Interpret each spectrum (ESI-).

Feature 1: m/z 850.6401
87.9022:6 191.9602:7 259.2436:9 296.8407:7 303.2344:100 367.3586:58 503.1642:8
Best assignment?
Ion C49H89NO8P-, likely [M-H]- of C49H90NO8P; structure open. Class: Glycerophospholipids. (p = 0.96).
Fragment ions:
- m/z 367.3586 C24H47O2-
- m/z 303.2344 C20H31O2-
- m/z 259.2436 C19H31-

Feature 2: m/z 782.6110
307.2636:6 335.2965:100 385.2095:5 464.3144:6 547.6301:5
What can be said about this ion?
Ion C45H85NO7P-, likely [M-H]- of C45H86NO7P; structure open. Class: Glycerophospholipids. (p = 0.95).
Fragment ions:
- m/z 464.3144 C23H47NO6P-
- m/z 335.2965 C22H39O2-
- m/z 307.2636 C20H35O2-

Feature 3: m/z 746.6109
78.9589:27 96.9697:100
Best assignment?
Level 4: C42H85NO7P-.
Fragment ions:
- m/z 96.9697 H2O4P-
- m/z 78.9589 O3P-

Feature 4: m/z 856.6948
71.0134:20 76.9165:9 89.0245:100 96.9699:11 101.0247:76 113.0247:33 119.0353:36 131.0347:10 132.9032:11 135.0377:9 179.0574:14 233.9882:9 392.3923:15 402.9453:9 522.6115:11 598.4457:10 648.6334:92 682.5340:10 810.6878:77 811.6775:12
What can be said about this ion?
Ion formula C49H94NO10-; adduct and structure open. (p = 0.99).
Fragment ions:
- m/z 648.6334 C42H82NO3-
- m/z 598.4457 C34H62O8-•
- m/z 131.0347 C5H7O4-
- m/z 119.0353 C4H7O4-
- m/z 113.0247 C5H5O3-
- m/z 101.0247 C4H5O3-
- m/z 89.0245 C3H5O3-
- m/z 71.0134 C3H3O2-

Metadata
Source: Homo sapiens
Acquired on: Thermo Q Exactive Orbitrap
This injection: material: LNCaP AI cells; method: negative polarity, reversed-phase C18; extract: butanol-methanol (1:1); strain: LNCaP AI; chromatography: Reversed phase; Acquity CSH C18 (100 x 2.1mm, 1.7um)
Project: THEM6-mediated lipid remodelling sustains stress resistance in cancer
